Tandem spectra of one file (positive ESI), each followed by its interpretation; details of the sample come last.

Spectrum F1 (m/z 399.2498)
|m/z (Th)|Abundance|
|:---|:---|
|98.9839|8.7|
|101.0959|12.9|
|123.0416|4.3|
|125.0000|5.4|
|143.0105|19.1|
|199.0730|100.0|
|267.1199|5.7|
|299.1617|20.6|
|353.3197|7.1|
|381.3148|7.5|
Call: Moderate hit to Tri(butoxyethyl)phosphate, CCCCOCCOP(=O)(OCCOCCCC)OCCOCCCC; C18H39O7P as [M+H]+. The formula is firmer than the structure. Retention time: 10.7 min.
Peak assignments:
- 98.9839 H4O4P+
- 101.0959 C6H13O+
- 125.0000 C2H6O4P+
- 143.0105 C2H8O5P+
- 199.0730 C6H16O5P+
- 299.1617 C12H28O6P+

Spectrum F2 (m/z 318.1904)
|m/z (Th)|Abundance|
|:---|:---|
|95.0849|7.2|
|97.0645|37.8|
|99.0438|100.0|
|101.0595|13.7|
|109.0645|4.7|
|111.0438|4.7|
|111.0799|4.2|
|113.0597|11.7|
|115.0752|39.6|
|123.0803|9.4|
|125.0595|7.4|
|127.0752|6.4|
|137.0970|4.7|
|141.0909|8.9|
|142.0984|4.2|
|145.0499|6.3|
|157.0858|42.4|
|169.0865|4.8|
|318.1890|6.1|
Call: Ion formula C15H28NO6+; adduct and structure open. Confidence 0.99. Retention time: 11.5 min.
Peak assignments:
- 95.0849 C7H11+
- 97.0645 C6H9O+
- 99.0438 C5H7O2+
- 101.0595 C5H9O2+
- 109.0645 C7H9O+
- 111.0438 C6H7O2+
- 111.0799 C7H11O+
- 113.0597 C6H9O2+
- 115.0752 C6H11O2+
- 123.0803 C8H11O+
- 125.0595 C7H9O2+
- 127.0752 C7H11O2+
- 141.0909 C8H13O2+
- 145.0499 C6H9O4+
- 157.0858 C8H13O3+
- 169.0865 C9H13O3+
- 318.1890 precursor

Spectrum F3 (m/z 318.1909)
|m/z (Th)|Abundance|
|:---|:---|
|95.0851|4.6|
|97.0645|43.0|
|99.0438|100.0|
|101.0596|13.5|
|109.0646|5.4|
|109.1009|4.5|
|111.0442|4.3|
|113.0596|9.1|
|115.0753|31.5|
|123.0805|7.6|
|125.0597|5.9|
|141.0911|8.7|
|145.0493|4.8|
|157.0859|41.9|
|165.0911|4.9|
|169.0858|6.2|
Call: Ion formula C15H28NO6+; adduct and structure open. Confidence 0.99. Retention time: 10.3 min.
Peak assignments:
- 95.0851 C7H11+
- 97.0645 C6H9O+
- 99.0438 C5H7O2+
- 101.0596 C5H9O2+
- 109.0646 C7H9O+
- 109.1009 C8H13+
- 111.0442 C6H7O2+
- 113.0596 C6H9O2+
- 115.0753 C6H11O2+
- 123.0805 C8H11O+
- 125.0597 C7H9O2+
- 141.0911 C8H13O2+
- 145.0493 C6H9O4+
- 157.0859 C8H13O3+
- 165.0911 C10H13O2+
- 169.0858 C9H13O3+

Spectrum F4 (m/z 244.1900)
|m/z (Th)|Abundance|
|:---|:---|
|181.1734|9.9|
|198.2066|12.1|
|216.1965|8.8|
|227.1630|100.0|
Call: Ion formula C13H26NO3+; adduct and structure open. Confidence 0.98. Retention time: 10.4 min.
Peak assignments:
- 216.1965 C12H26NO2+
- 227.1630 C13H23O3+

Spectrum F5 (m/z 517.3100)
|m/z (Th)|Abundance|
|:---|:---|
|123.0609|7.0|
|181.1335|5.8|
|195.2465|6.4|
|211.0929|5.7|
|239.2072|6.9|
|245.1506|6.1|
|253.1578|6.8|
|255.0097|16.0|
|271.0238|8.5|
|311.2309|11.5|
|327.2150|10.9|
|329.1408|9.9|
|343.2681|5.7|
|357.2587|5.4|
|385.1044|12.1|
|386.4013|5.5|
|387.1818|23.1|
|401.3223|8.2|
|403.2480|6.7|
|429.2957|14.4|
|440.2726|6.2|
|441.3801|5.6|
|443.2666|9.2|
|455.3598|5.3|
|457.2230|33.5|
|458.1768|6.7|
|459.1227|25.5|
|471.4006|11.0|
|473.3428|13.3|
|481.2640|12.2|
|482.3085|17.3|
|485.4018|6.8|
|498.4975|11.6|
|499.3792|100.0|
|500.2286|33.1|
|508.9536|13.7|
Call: Not annotated. Retention time: 11.2 min.

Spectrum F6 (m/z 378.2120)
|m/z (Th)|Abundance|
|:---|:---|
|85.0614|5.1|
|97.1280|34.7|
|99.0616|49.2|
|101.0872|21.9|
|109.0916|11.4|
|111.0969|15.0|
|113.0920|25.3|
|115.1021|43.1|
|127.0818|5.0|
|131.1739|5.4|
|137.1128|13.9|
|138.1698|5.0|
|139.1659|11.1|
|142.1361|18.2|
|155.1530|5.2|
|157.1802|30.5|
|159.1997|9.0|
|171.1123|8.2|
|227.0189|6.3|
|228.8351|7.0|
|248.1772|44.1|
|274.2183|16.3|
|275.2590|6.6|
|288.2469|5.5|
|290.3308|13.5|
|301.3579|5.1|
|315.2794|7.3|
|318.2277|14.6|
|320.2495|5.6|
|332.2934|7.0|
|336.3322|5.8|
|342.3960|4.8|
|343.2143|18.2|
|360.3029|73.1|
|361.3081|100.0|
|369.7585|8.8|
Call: Unassigned. Retention time: 10.3 min.

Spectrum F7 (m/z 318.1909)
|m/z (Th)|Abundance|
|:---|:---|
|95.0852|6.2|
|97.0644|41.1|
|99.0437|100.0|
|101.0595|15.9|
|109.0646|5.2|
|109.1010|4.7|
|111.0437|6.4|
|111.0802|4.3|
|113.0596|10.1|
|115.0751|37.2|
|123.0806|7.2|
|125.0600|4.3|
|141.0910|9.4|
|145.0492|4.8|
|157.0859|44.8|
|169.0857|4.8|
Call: Ion formula C15H28NO6+; adduct and structure open. Confidence 0.98. Retention time: 12.2 min.
Peak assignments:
- 95.0852 C7H11+
- 97.0644 C6H9O+
- 99.0437 C5H7O2+
- 101.0595 C5H9O2+
- 109.0646 C7H9O+
- 109.1010 C8H13+
- 111.0437 C6H7O2+
- 111.0802 C7H11O+
- 113.0596 C6H9O2+
- 115.0751 C6H11O2+
- 123.0806 C8H11O+
- 125.0600 C7H9O2+
- 141.0910 C8H13O2+
- 145.0492 C6H9O4+
- 157.0859 C8H13O3+
- 169.0857 C9H13O3+

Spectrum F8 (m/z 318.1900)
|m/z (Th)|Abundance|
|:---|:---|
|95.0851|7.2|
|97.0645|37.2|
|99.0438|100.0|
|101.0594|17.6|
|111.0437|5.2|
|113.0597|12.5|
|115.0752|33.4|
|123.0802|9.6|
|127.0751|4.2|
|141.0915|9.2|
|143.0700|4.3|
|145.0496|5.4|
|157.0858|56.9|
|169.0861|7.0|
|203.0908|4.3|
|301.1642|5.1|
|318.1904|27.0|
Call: C15H28NO6+; most likely C15H24O6 as [M+NH4]+. No structure assigned. Confidence 0.93. Retention time: 10.6 min.
Peak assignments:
- 95.0851 C7H11+
- 97.0645 C6H9O+
- 99.0438 C5H7O2+
- 101.0594 C5H9O2+
- 111.0437 C6H7O2+
- 113.0597 C6H9O2+
- 115.0752 C6H11O2+
- 123.0802 C8H11O+
- 127.0751 C7H11O2+
- 141.0915 C8H13O2+
- 143.0700 C7H11O3+
- 145.0496 C6H9O4+
- 157.0858 C8H13O3+
- 169.0861 C9H13O3+
- 203.0908 C9H15O5+
- 301.1642 C15H25O6+
- 318.1904 precursor

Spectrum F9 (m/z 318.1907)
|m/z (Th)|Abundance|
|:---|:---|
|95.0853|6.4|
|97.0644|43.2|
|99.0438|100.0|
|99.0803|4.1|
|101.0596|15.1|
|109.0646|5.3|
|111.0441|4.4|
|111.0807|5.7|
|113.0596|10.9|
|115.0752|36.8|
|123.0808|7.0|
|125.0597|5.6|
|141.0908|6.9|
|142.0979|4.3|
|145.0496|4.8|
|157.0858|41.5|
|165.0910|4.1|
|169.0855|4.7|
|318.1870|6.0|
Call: C15H28NO6+; most likely C15H24O6 as [M+NH4]+. No structure assigned. Confidence 0.93. Retention time: 11.7 min.
Peak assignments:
- 95.0853 C7H11+
- 97.0644 C6H9O+
- 99.0438 C5H7O2+
- 99.0803 C6H11O+
- 101.0596 C5H9O2+
- 109.0646 C7H9O+
- 111.0441 C6H7O2+
- 111.0807 C7H11O+
- 113.0596 C6H9O2+
- 115.0752 C6H11O2+
- 123.0808 C8H11O+
- 125.0597 C7H9O2+
- 141.0908 C8H13O2+
- 145.0496 C6H9O4+
- 157.0858 C8H13O3+
- 165.0910 C10H13O2+
- 169.0855 C9H13O3+
- 318.1870 precursor

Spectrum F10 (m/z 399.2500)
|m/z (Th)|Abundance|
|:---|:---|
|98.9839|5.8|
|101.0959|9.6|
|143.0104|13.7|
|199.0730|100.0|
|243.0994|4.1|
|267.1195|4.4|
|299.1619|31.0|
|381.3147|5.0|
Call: [M+H]+ of C18H39O7P. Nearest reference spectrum Tri(butoxyethyl)phosphate, CCCCOCCOP(=O)(OCCOCCCC)OCCOCCCC; the fit is partial, so an isomer is as likely. Retention time: 11.8 min.
Peak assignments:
- 98.9839 H4O4P+
- 101.0959 C6H13O+
- 143.0104 C2H8O5P+
- 199.0730 C6H16O5P+
- 243.0994 C8H20O6P+
- 299.1619 C12H28O6P+

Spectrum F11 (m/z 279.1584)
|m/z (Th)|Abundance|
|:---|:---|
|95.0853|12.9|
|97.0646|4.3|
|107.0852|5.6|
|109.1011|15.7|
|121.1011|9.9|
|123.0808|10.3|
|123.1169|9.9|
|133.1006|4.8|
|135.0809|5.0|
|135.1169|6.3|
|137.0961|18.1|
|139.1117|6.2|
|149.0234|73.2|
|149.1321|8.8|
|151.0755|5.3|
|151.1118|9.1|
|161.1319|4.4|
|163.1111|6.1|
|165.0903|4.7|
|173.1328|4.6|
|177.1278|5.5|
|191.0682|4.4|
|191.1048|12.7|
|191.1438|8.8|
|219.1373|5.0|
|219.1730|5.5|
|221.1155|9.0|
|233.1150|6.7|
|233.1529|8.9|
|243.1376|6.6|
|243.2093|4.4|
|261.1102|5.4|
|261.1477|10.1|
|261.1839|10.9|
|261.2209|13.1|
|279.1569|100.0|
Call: C16H23O4+; most likely C16H22O4 as [M+H]+. No structure assigned. Likely class: Benzene and substituted derivatives. Confidence 0.92. Retention time: 11.7 min.
Structure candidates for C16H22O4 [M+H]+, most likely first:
- Dibutyl phthalate, CCCCOC(=O)c1ccccc1C(=O)OCCCC: 0.30
- Diisobutyl phthalate, CC(C)COC(=O)c1ccccc1C(=O)OCC(C)C: 0.07
- MEHP, CCCCC(CC)COC(=O)c1ccccc1C(=O)O: 0.06
- Octyl hydrogen phthalate, CCCCCCCCOC(=O)c1ccccc1C(=O)O: 0.05
- other: 0.52
Peak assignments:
- 95.0853 C7H11+
- 97.0646 C6H9O+
- 107.0852 C8H11+
- 109.1011 C8H13+
- 121.1011 C9H13+
- 123.0808 C8H11O+
- 123.1169 C9H15+
- 133.1006 C10H13+
- 135.0809 C9H11O+
- 135.1169 C10H15+
- 137.0961 C9H13O+
- 139.1117 C9H15O+
- 149.0234 C8H5O3+
- 149.1321 C11H17+
- 151.0755 C9H11O2+
- 151.1118 C10H15O+
- 161.1319 C12H17+
- 163.1111 C11H15O+
- 165.0903 C10H13O2+
- 173.1328 C13H17+
- 177.1278 C12H17O+
- 191.1438 C13H19O+
- 219.1373 C14H19O2+
- 233.1529 C15H21O2+
- 243.1376 C16H19O2+
- 261.1477 C16H21O3+
- 279.1569 precursor

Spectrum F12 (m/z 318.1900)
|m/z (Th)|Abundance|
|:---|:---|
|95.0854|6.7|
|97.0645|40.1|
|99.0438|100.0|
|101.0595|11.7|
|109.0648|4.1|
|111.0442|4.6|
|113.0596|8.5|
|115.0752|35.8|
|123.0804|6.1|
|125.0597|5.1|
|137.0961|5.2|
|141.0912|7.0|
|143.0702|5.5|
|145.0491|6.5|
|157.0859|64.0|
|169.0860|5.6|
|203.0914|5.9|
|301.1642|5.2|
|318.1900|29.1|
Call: C15H28NO6+; most likely C15H24O6 as [M+NH4]+. No structure assigned. Confidence 0.93. Retention time: 11.4 min.
Peak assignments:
- 95.0854 C7H11+
- 97.0645 C6H9O+
- 99.0438 C5H7O2+
- 101.0595 C5H9O2+
- 109.0648 C7H9O+
- 111.0442 C6H7O2+
- 113.0596 C6H9O2+
- 115.0752 C6H11O2+
- 123.0804 C8H11O+
- 125.0597 C7H9O2+
- 137.0961 C9H13O+
- 141.0912 C8H13O2+
- 143.0702 C7H11O3+
- 145.0491 C6H9O4+
- 157.0859 C8H13O3+
- 169.0860 C9H13O3+
- 203.0914 C9H15O5+
- 301.1642 C15H25O6+
- 318.1900 precursor

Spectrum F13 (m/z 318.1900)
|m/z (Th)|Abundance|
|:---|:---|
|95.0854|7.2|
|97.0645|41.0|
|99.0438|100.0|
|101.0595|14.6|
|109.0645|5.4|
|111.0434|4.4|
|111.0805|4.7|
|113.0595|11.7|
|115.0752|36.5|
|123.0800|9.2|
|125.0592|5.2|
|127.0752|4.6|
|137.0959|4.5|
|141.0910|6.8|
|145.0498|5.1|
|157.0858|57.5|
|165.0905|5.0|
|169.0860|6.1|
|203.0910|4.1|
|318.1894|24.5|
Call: C15H28NO6+; most likely C15H24O6 as [M+NH4]+. No structure assigned. Confidence 0.93. Retention time: 11.9 min.
Peak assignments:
- 95.0854 C7H11+
- 97.0645 C6H9O+
- 99.0438 C5H7O2+
- 101.0595 C5H9O2+
- 109.0645 C7H9O+
- 111.0434 C6H7O2+
- 111.0805 C7H11O+
- 113.0595 C6H9O2+
- 115.0752 C6H11O2+
- 123.0800 C8H11O+
- 125.0592 C7H9O2+
- 127.0752 C7H11O2+
- 137.0959 C9H13O+
- 141.0910 C8H13O2+
- 145.0498 C6H9O4+
- 157.0858 C8H13O3+
- 165.0905 C10H13O2+
- 169.0860 C9H13O3+
- 203.0910 C9H15O5+
- 318.1894 precursor

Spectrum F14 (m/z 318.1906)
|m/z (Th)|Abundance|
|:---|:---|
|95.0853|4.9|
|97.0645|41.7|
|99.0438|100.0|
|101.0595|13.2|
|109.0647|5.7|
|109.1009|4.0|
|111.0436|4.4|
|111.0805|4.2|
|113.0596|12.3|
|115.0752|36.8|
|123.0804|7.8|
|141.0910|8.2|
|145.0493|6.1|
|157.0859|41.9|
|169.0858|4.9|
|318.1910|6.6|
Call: Ion formula C15H28NO6+; adduct and structure open. Confidence 0.98. Retention time: 10.5 min.
Peak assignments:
- 95.0853 C7H11+
- 97.0645 C6H9O+
- 99.0438 C5H7O2+
- 101.0595 C5H9O2+
- 109.0647 C7H9O+
- 109.1009 C8H13+
- 111.0436 C6H7O2+
- 111.0805 C7H11O+
- 113.0596 C6H9O2+
- 115.0752 C6H11O2+
- 123.0804 C8H11O+
- 141.0910 C8H13O2+
- 145.0493 C6H9O4+
- 157.0859 C8H13O3+
- 169.0858 C9H13O3+
- 318.1910 precursor

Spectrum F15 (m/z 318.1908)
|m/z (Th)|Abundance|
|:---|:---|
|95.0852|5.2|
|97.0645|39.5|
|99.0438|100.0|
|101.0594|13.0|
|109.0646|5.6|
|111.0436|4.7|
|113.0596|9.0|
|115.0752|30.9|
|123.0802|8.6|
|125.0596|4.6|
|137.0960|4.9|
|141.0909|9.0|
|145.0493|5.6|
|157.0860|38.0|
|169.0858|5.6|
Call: Ion formula C15H28NO6+; adduct and structure open. Confidence 0.99. Retention time: 11.0 min.
Peak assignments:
- 95.0852 C7H11+
- 97.0645 C6H9O+
- 99.0438 C5H7O2+
- 101.0594 C5H9O2+
- 109.0646 C7H9O+
- 111.0436 C6H7O2+
- 113.0596 C6H9O2+
- 115.0752 C6H11O2+
- 123.0802 C8H11O+
- 125.0596 C7H9O2+
- 137.0960 C9H13O+
- 141.0909 C8H13O2+
- 145.0493 C6H9O4+
- 157.0860 C8H13O3+
- 169.0858 C9H13O3+

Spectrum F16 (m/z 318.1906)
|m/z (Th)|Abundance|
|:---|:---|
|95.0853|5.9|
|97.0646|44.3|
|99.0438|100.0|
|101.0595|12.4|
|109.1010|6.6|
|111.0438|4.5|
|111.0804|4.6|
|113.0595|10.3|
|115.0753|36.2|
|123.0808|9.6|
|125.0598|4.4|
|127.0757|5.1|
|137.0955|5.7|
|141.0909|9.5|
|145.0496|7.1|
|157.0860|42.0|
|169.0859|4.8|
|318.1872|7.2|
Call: Ion formula C15H28NO6+; adduct and structure open. Confidence 0.98. Retention time: 10.8 min.
Peak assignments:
- 95.0853 C7H11+
- 97.0646 C6H9O+
- 99.0438 C5H7O2+
- 101.0595 C5H9O2+
- 109.1010 C8H13+
- 111.0438 C6H7O2+
- 111.0804 C7H11O+
- 113.0595 C6H9O2+
- 115.0753 C6H11O2+
- 123.0808 C8H11O+
- 125.0598 C7H9O2+
- 127.0757 C7H11O2+
- 137.0955 C9H13O+
- 141.0909 C8H13O2+
- 145.0496 C6H9O4+
- 157.0860 C8H13O3+
- 169.0859 C9H13O3+
- 318.1872 precursor

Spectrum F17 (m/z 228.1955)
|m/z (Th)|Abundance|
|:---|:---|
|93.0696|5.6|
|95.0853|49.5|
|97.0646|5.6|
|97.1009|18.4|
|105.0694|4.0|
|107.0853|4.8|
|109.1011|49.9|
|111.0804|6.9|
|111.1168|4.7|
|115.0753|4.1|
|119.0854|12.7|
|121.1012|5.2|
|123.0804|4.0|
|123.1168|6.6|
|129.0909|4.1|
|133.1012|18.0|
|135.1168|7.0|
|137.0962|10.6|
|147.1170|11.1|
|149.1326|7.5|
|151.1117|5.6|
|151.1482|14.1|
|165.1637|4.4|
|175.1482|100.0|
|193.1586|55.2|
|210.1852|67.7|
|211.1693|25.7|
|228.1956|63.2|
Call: Ion formula C13H26NO2+; adduct and structure open. Confidence 1.00. Retention time: 10.4 min.
Peak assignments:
- 93.0696 C7H9+
- 95.0853 C7H11+
- 97.0646 C6H9O+
- 97.1009 C7H13+
- 105.0694 C8H9+
- 107.0853 C8H11+
- 109.1011 C8H13+
- 111.0804 C7H11O+
- 111.1168 C8H15+
- 115.0753 C6H11O2+
- 119.0854 C9H11+
- 121.1012 C9H13+
- 123.0804 C8H11O+
- 123.1168 C9H15+
- 129.0909 C7H13O2+
- 133.1012 C10H13+
- 135.1168 C10H15+
- 147.1170 C11H15+
- 149.1326 C11H17+
- 151.1117 C10H15O+
- 151.1482 C11H19+
- 165.1637 C12H21+
- 175.1482 C13H19+
- 193.1586 C13H21O+
- 210.1852 C13H24NO+
- 211.1693 C13H23O2+
- 228.1956 precursor

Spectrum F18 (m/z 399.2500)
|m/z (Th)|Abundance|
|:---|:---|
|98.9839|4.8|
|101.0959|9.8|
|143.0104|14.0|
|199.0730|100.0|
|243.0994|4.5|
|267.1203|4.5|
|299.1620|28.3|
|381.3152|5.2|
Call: Tentative: Tri(butoxyethyl)phosphate (C18H39O7P, [M+H]+), CCCCOCCOP(=O)(OCCOCCCC)OCCOCCCC, or a close isomer. Retention time: 12.0 min.
Peak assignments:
- 98.9839 H4O4P+
- 101.0959 C6H13O+
- 143.0104 C2H8O5P+
- 199.0730 C6H16O5P+
- 243.0994 C8H20O6P+
- 299.1620 C12H28O6P+

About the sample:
Mass spectrometer: LTQ Velos ETD
Study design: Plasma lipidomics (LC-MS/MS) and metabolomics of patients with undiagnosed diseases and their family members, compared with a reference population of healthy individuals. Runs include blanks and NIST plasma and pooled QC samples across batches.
Run type: pooled QC
Method: LC-MS/MS lipidomics, positive mode
Title: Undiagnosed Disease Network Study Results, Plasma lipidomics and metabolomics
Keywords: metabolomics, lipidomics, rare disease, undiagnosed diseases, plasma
